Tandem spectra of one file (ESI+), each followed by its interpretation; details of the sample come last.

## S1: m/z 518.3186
strong (>30%): 201.1234 285.1811 [C14H25N2O4+] 102.0914 [C5H12NO+]
medium (5-30%): 186.1491 [C10H20NO2+] 234.1447 [C9H20N3O4+] 518.3170 [precursor] 84.0806 [C5H10N+] 165.1021
weak (<5%): 112.0390
-> Ion C23H44N5O8+, likely [M+H]+ of C23H43N5O8; structure open. Eluted at 6.4 min.
Candidates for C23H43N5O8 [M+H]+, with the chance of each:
  CC(C)CC(=O)N(O)CCCCCNC(=O)CCC(=O)N(O)CCCCCNC(=O)CCC(=O)NO (in silico) 0.12
  CC(C)C(NC(=O)CCC(=O)N(O)CCCCCNC(=O)CCC(=O)N(O)CCCCCN)C(=O)O (in silico) 0.03
  NCCCCCN(O)C(=O)CCC(=O)NCCCCCN(O)C(=O)CCC(=O)NCCCCC(=O)O (in silico) 0.03
  none of these 0.82

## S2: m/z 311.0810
strong (>30%): 311.0809 [precursor] 156.0767 [C6H10N3O2+] 108.0443 [C6H6NO+] 92.0496 [C6H6N+]
medium (5-30%): 154.0614 [C6H8N3O2+] 120.0808 173.0590
weak (<5%): 127.0506 [C5H7N2O2+]
-> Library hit: Sulfadimethoxine; C12H14N4O4S; [M+H]+; COc1cc(NS(=O)(=O)c2ccc(N)cc2)nc(OC)n1. Compound class: Benzenoids > Benzene and substituted derivatives. Eluted at 7.0 min.

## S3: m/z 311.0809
strong (>30%): 311.0812 [precursor] 156.0770 [C6H10N3O2+] 108.0444 [C6H6NO+] 92.0493 [C6H6N+]
medium (5-30%): 154.0611 [C6H8N3O2+] 173.0584 157.0794 218.0227 [C6H8N3O4S+]
weak (<5%): 127.0507 [C5H7N2O2+] 120.0809
-> Neutral formula C12H14N4O4S ([M+H]+); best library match Sulfadimethoxine, SMILES c1(NS(=O)(=O)c2ccc(N)cc2)cc(OC)nc(OC)n1. Belongs to Benzenoids > Benzene and substituted derivatives. Eluted at 7.0 min.

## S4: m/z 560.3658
strong (>30%): 201.1233 327.2275 [C17H31N2O4+] 102.0909 [C5H12NO+]
medium (5-30%): 234.1446 [C9H20N3O4+] 560.3641 [precursor] 228.1965 [C13H26NO2+] 84.0806 [C5H10N+] 165.1020 127.1118 [C8H15O+]
weak (<5%): 138.0908
-> Ion C26H50N5O8+, likely [M+H]+ of C26H49N5O8; structure open. Class: Fatty Acyls. Eluted at 8.3 min.
Candidates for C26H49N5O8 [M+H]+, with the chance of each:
  CCCCCCCC(=O)N(O)CCCCCNC(=O)CCC(=O)N(O)CCCCCNC(=O)CCC(=O)NO (in silico) 0.09
  CC(C)CCCCC(=O)N(O)CCCCCNC(=O)CCC(=O)N(O)CCCCCNC(=O)CCC(=O)NO (in silico) 0.08
  none of these 0.83

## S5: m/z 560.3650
strong (>30%): 201.1237 327.2273 [C17H31N2O4+] 102.0919 [C5H12NO+]
medium (5-30%): 234.1447 [C9H20N3O4+] 560.3638 [precursor] 84.0805 [C5H10N+] 127.1116 [C8H15O+] 154.0873
weak (<5%): 316.1510 [C13H22N3O6+]
-> Ion C26H50N5O8+, likely [M+H]+ of C26H49N5O8; structure open. Class: Fatty Acyls. Eluted at 8.3 min.
Candidates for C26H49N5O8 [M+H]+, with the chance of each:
  CCCCCCCC(=O)N(O)CCCCCNC(=O)CCC(=O)N(O)CCCCCNC(=O)CCC(=O)NO (in silico) 0.09
  CC(C)CCCCC(=O)N(O)CCCCCNC(=O)CCC(=O)N(O)CCCCCNC(=O)CCC(=O)NO (in silico) 0.08
  none of these 0.83

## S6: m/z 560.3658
strong (>30%): 201.1234 327.2279 [C17H31N2O4+]
medium (5-30%): 102.0912 [C5H12NO+] 234.1451 [C9H20N3O4+] 560.3640 [precursor] 228.1960 [C13H26NO2+] 84.0804 [C5H10N+] 527.3424 165.1023 127.1118 [C8H15O+]
-> Ion C26H50N5O8+, likely [M+H]+ of C26H49N5O8; structure open. Class: Fatty Acyls. Eluted at 8.6 min.
Candidates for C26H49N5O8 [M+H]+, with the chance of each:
  CCCCCCCC(=O)N(O)CCCCCNC(=O)CCC(=O)N(O)CCCCCNC(=O)CCC(=O)NO (in silico) 0.09
  CC(C)CCCCC(=O)N(O)CCCCCNC(=O)CCC(=O)N(O)CCCCCNC(=O)CCC(=O)NO (in silico) 0.08
  none of these 0.83

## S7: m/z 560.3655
strong (>30%): 201.1233 327.2276 [C17H31N2O4+] 102.0911 [C5H12NO+]
medium (5-30%): 228.1959 [C13H26NO2+] 234.1448 [C9H20N3O4+] 560.3642 [precursor] 84.0804 [C5H10N+] 165.1023 127.1117 [C8H15O+] 154.0863 [C8H12NO2+]
-> Ion C26H50N5O8+, likely [M+H]+ of C26H49N5O8; structure open. Class: Fatty Acyls. Eluted at 8.6 min.
Candidates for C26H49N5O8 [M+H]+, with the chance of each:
  CCCCCCCC(=O)N(O)CCCCCNC(=O)CCC(=O)N(O)CCCCCNC(=O)CCC(=O)NO (in silico) 0.09
  CC(C)CCCCC(=O)N(O)CCCCCNC(=O)CCC(=O)N(O)CCCCCNC(=O)CCC(=O)NO (in silico) 0.08
  none of these 0.83

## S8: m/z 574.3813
strong (>30%): 201.1239 341.2444 [C18H33N2O4+]
medium (5-30%): 102.0912 [C5H12NO+] 574.3810 [precursor] 234.1448 [C9H20N3O4+] 84.0808 [C5H10N+] 541.3588 165.1029 123.1171 [C9H15+]
weak (<5%): 183.1132 [C9H15N2O2+]
-> Ion C27H52N5O8+, likely [M+H]+ of C27H51N5O8; structure open. Class: Fatty Acyls. Eluted at 9.0 min.
Candidates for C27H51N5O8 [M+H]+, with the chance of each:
  CCC(C)CCCCC(=O)N(O)CCCCCNC(=O)CCC(=O)N(O)CCCCCNC(=O)CCC(=O)NO (in silico) 0.09
  CC(C)CCCCCC(=O)N(O)CCCCCNC(=O)CCC(=O)N(O)CCCCCNC(=O)CCC(=O)NO (in silico) 0.06
  none of these 0.85

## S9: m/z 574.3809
strong (>30%): 201.1236 341.2433 [C18H33N2O4+]
medium (5-30%): 102.0915 [C5H12NO+] 242.2120 [C14H28NO2+] 574.3793 [precursor] 234.1458 84.0807 [C5H10N+] 165.1027 541.3593
weak (<5%): 123.1168 [C9H15+]
-> Ion C27H52N5O8+, likely [M+H]+ of C27H51N5O8; structure open. Class: Fatty Acyls. Eluted at 9.0 min.
Candidates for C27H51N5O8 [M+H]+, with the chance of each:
  CCC(C)CCCCC(=O)N(O)CCCCCNC(=O)CCC(=O)N(O)CCCCCNC(=O)CCC(=O)NO (in silico) 0.09
  CC(C)CCCCCC(=O)N(O)CCCCCNC(=O)CCC(=O)N(O)CCCCCNC(=O)CCC(=O)NO (in silico) 0.06
  none of these 0.85

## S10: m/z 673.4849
strong (>30%): 201.1237 673.4857 [precursor]
medium (5-30%): 84.0808 [C5H10N+] 102.0915 [C5H12NO+] 256.2275 [C15H30NO2+] 319.2350 [C14H31N4O4+] 355.2591 183.1128 [C9H15N2O2+] 165.1027
weak (<5%): 401.2396 [C18H33N4O6+]
-> Ion C33H65N6O8+, likely [M+H]+ of C33H64N6O8; structure open. Class: Fatty Acyls. Eluted at 9.4 min.
Candidates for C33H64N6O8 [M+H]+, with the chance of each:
  CCCCCCCCCC(=O)N(O)CCCCCNC(=O)CCC(=O)N(O)CCCCCNC(=O)CCC(=O)N(O)CCCCCN (in silico) 0.10
  CC(C)CCCCCCC(=O)N(O)CCCCCNC(=O)CCC(=O)N(O)CCCCCNC(=O)CCC(=O)N(O)CCCCCN (in silico) 0.09
  none of these 0.81

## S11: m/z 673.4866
strong (>30%): 201.1236 673.4849 [precursor]
medium (5-30%): 84.0805 [C5H10N+] 102.0914 [C5H12NO+] 319.2345 [C14H31N4O4+] 256.2268 [C15H30NO2+] 355.2595 165.1026 154.0866 [C8H12NO2+] 183.1130 [C9H15N2O2+]
-> Ion C33H65N6O8+, likely [M+H]+ of C33H64N6O8; structure open. Class: Fatty Acyls. Eluted at 9.5 min.
Candidates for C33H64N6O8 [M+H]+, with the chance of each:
  CCCCCCCCCC(=O)N(O)CCCCCNC(=O)CCC(=O)N(O)CCCCCNC(=O)CCC(=O)N(O)CCCCCN (in silico) 0.10
  CC(C)CCCCCCC(=O)N(O)CCCCCNC(=O)CCC(=O)N(O)CCCCCNC(=O)CCC(=O)N(O)CCCCCN (in silico) 0.09
  none of these 0.81

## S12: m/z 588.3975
strong (>30%): 201.1235 355.2589 [C19H35N2O4+] 588.3948 [precursor]
medium (5-30%): 234.1448 [C9H20N3O4+] 102.0910 [C5H12NO+] 256.2274 [C15H30NO2+] 84.0808 [C5H10N+] 165.1023 154.0866 [C8H12NO2+]
weak (<5%): 183.1127 [C9H15N2O2+]
-> Ion C28H54N5O8+, likely [M+H]+ of C28H53N5O8; structure open. Class: Fatty Acyls. Eluted at 9.7 min.
Candidates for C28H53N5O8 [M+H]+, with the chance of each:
  CCCCCCCCCC(=O)N(O)CCCCCNC(=O)CCC(=O)N(O)CCCCCNC(=O)CCC(=O)NO (in silico) 0.13
  CC(=O)N(O)CCCCCNC(=O)CCC(=O)N(O)CCCCCNC(=O)CCC(=O)N(O)CCCCCC(C)C 0.05
  CC(C)CCCCCCC(=O)N(O)CCCCCNC(=O)CCC(=O)N(O)CCCCCNC(=O)CCC(=O)NO (in silico) 0.04
  none of these 0.78

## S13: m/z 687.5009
strong (>30%): 201.1234 687.5002 [precursor]
medium (5-30%): 84.0806 [C5H10N+] 102.0913 [C5H12NO+] 319.2344 [C14H31N4O4+] 369.2751 270.2436 [C16H32NO2+] 401.2401 [C18H33N4O6+] 183.1136 [C9H15N2O2+] 165.1026
-> Ion C34H67N6O8+, likely [M+H]+ of C34H66N6O8; structure open. Class: Fatty Acyls. Eluted at 9.8 min.
Candidates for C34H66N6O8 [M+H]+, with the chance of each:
  CC(C)CCCCCCCC(=O)N(O)CCCCCNC(=O)CCC(=O)N(O)CCCCCNC(=O)CCC(=O)N(O)CCCCCN (in silico) 0.14
  CCCCCCCCCCC(=O)N(O)CCCCCNC(=O)CCC(=O)N(O)CCCCCNC(=O)CCC(=O)N(O)CCCCCN (in silico) 0.08
  none of these 0.78

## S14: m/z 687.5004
strong (>30%): 201.1237 687.5008 [precursor]
medium (5-30%): 84.0808 [C5H10N+] 319.2346 [C14H31N4O4+] 102.0914 [C5H12NO+] 369.2750 270.2432 [C16H32NO2+] 183.1132 [C9H15N2O2+] 401.2395 [C18H33N4O6+] 165.1027
-> Ion C34H67N6O8+, likely [M+H]+ of C34H66N6O8; structure open. Class: Fatty Acyls. Eluted at 9.8 min.
Candidates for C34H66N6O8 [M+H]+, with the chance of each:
  CC(C)CCCCCCCC(=O)N(O)CCCCCNC(=O)CCC(=O)N(O)CCCCCNC(=O)CCC(=O)N(O)CCCCCN (in silico) 0.14
  CCCCCCCCCCC(=O)N(O)CCCCCNC(=O)CCC(=O)N(O)CCCCCNC(=O)CCC(=O)N(O)CCCCCN (in silico) 0.08
  none of these 0.78

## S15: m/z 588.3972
strong (>30%): 201.1238 355.2596 [C19H35N2O4+]
medium (5-30%): 102.0914 [C5H12NO+] 256.2274 [C15H30NO2+] 588.3956 [precursor] 234.1451 [C9H20N3O4+] 84.0805 [C5H10N+] 165.1022 154.0866 [C8H12NO2+] 555.3754
-> Ion C28H54N5O8+, likely [M+H]+ of C28H53N5O8; structure open. Class: Fatty Acyls. Eluted at 9.9 min.
Candidates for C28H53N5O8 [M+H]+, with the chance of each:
  CCCCCCCCCC(=O)N(O)CCCCCNC(=O)CCC(=O)N(O)CCCCCNC(=O)CCC(=O)NO (in silico) 0.13
  CC(=O)N(O)CCCCCNC(=O)CCC(=O)N(O)CCCCCNC(=O)CCC(=O)N(O)CCCCCC(C)C 0.05
  CC(C)CCCCCCC(=O)N(O)CCCCCNC(=O)CCC(=O)N(O)CCCCCNC(=O)CCC(=O)NO (in silico) 0.04
  none of these 0.78

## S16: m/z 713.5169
strong (>30%): 201.1234 713.5154 [precursor]
medium (5-30%): 84.0807 102.0915 319.2336 395.2906 [C22H39N2O4+] 401.2392 [C18H33N4O6+] 296.2584 [C18H34NO2+] 183.1128 [C9H15N2O2+] 165.1025
-> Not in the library, but it fragments like a known compound (CCCCCCCCCCCCCC(=O)N(O)CCCCCNC(=O)CCC(=O)N(O)CCCCCNC(=O)CCC(=O)N(O)CCCCCN) offset by -16.0313 = -CH4. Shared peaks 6, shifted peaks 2. Formula C36H68N6O8, [M+H]+. The formula is firmer than the structure. Eluted at 10.0 min.

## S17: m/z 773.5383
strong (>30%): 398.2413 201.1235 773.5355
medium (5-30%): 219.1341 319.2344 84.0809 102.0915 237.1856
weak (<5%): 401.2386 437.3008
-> Not annotated. Eluted at 10.0 min.

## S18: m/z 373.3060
strong (>30%): 115.0866 [C5H11N2O+] 373.3058 [precursor] 102.0914 [C5H12NO+] 201.1237 70.0648 [C4H8N+] 355.2960 [C20H39N2O3+] 319.2342
medium (5-30%): 84.0808 [C5H10N+] 337.2849 [C20H37N2O2+] 100.0393 [C4H6NO2+]
-> Ion C20H41N2O4+, likely [M+H]+ of C20H40N2O4; structure open. Class: Carboxylic acids and derivatives. Eluted at 10.1 min.

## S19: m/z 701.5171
strong (>30%): 201.1235 701.5154 [precursor]
medium (5-30%): 84.0807 [C5H10N+] 319.2343 [C14H31N4O4+] 699.5002 102.0914 [C5H12NO+] 202.1266 183.1130 [C9H15N2O2+] 383.2906 401.2395 [C18H33N4O6+]
-> Ion C35H69N6O8+, likely [M+H]+ of C35H68N6O8; structure open. Class: Fatty Acyls. Eluted at 10.1 min.
Candidates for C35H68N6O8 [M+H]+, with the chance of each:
  CC(C)CCCCCCCCC(=O)N(O)CCCCCNC(=O)CCC(=O)N(O)CCCCCNC(=O)CCC(=O)N(O)CCCCCN (in silico) 0.12
  CCCCCCCCCCCC(=O)N(O)CCCCCNC(=O)CCC(=O)N(O)CCCCCNC(=O)CCC(=O)N(O)CCCCCN (in silico) 0.07
  none of these 0.81

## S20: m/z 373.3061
strong (>30%): 115.0866 [C5H11N2O+] 373.3059 [precursor] 70.0649 [C4H8N+] 355.2956 [C20H39N2O3+] 102.0914 [C5H12NO+] 201.1235
medium (5-30%): 319.2342 84.0808 [C5H10N+] 337.2848 [C20H37N2O2+] 100.0396 [C4H6NO2+]
-> Composition C20H41N2O4+; not identified further. Class: Carboxylic acids and derivatives. Eluted at 10.1 min.

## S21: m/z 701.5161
strong (>30%): 201.1239 701.5166 [precursor]
medium (5-30%): 84.0808 [C5H10N+] 319.2348 [C14H31N4O4+] 202.1270 102.0915 [C5H12NO+] 401.2401 [C18H33N4O6+] 383.2911 699.5024 183.1133 [C9H15N2O2+]
-> Ion C35H69N6O8+, likely [M+H]+ of C35H68N6O8; structure open. Class: Fatty Acyls. Eluted at 10.1 min.
Candidates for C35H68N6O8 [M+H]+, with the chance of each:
  CC(C)CCCCCCCCC(=O)N(O)CCCCCNC(=O)CCC(=O)N(O)CCCCCNC(=O)CCC(=O)N(O)CCCCCN (in silico) 0.12
  CCCCCCCCCCCC(=O)N(O)CCCCCNC(=O)CCC(=O)N(O)CCCCCNC(=O)CCC(=O)N(O)CCCCCN (in silico) 0.07
  none of these 0.81

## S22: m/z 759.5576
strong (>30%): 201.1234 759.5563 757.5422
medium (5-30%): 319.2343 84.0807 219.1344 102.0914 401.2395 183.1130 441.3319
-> No confident match or formula. Eluted at 10.2 min.

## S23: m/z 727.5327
strong (>30%): 201.1232 727.5300 [precursor]
medium (5-30%): 319.2335 84.0805 202.1263 102.0913 401.2388 [C18H33N4O6+] 409.3052 [C23H41N2O4+] 183.1129 [C9H15N2O2+] 310.2734 [C19H36NO2+]
-> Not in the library, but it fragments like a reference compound (CCCCCCCCCCCCCC(=O)N(O)CCCCCNC(=O)CCC(=O)N(O)CCCCCNC(=O)CCC(=O)N(O)CCCCCN) offset by -2.0157 = -H2. 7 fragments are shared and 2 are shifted. Ion C37H71N6O8+, neutral C37H70N6O8. Treat the relationship as a lead only. Eluted at 10.2 min.

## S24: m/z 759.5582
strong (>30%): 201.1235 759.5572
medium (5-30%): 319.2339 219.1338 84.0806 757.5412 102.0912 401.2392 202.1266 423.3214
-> Unknown. Eluted at 10.3 min.

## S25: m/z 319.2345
strong (>30%): 319.2345 [precursor] 102.0916 [C5H12NO+] 201.1240
medium (5-30%): 84.0808 [C5H10N+] 119.1181 [C5H15N2O+]
weak (<5%): 138.0921 [C8H12NO+] 165.1022
-> Composition C14H31N4O4+; not identified further. May be an in-source fragment. Eluted at 10.3 min.

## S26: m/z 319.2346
strong (>30%): 319.2343 [precursor] 102.0915 [C5H12NO+] 201.1239
medium (5-30%): 84.0807 [C5H10N+] 119.1182 [C5H15N2O+]
weak (<5%): 165.1031 138.0919 [C8H12NO+]
-> Composition C14H31N4O4+; not identified further. May be an in-source fragment. Eluted at 10.3 min.

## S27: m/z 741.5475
strong (>30%): 201.1235 741.5469 [precursor]
medium (5-30%): 319.2338 [C14H31N4O4+] 84.0806 [C5H10N+] 739.5316 423.3212 [C24H43N2O4+] 202.1265 102.0912 [C5H12NO+] 401.2389 [C18H33N4O6+] 183.1127 [C9H15N2O2+]
-> Formula only (level 4): C38H72N6O8, [M+H]+. Eluted at 10.4 min.

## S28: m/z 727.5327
strong (>30%): 727.5328 [precursor] 201.1237
medium (5-30%): 209.1897 [C14H25O+] 319.2333 [C14H31N4O4+] 409.3049 [C23H41N2O4+] 84.0805 [C5H10N+] 183.1126 [C9H15N2O2+] 102.0911 [C5H12NO+] 310.2734 [C19H36NO2+] 401.2385 [C18H33N4O6+]
-> Tentative composition C37H71N6O8+. Eluted at 10.4 min.

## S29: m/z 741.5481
strong (>30%): 201.1237 741.5470 [precursor]
medium (5-30%): 319.2337 423.3209 [C24H43N2O4+] 84.0806 202.1264 401.2390 [C18H33N4O6+] 102.0912 324.2894 [C20H38NO2+] 183.1129 [C9H15N2O2+]
-> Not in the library, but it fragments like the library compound (CCCCCCCCCCCCCC(=O)N(O)CCCCCNC(=O)CCC(=O)N(O)CCCCCNC(=O)CCC(=O)N(O)CCCCCN) offset by +12.0000 = +C. (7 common, 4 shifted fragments) Ion C38H73N6O8+, neutral C38H72N6O8. The link is tentative. Eluted at 10.4 min.

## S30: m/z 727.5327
strong (>30%): 727.5334 [precursor] 201.1241
medium (5-30%): 209.1901 [C14H25O+] 319.2339 [C14H31N4O4+] 84.0807 [C5H10N+] 409.3059 [C23H41N2O4+] 183.1130 [C9H15N2O2+] 102.0913 [C5H12NO+] 401.2392 [C18H33N4O6+] 310.2740 [C19H36NO2+]
-> Tentative composition C37H71N6O8+. Eluted at 10.4 min.

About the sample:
Sample origin: Tenacibaculum
MS platform: impact II
Study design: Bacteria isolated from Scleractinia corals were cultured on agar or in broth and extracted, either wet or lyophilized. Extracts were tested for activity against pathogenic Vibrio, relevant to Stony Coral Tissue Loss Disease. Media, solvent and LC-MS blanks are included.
Sample metadata: medium: agar; strain: Cn-5-34; extract: Lyophilized
Data set: Bacterial Isolates from Scleractinia Coral
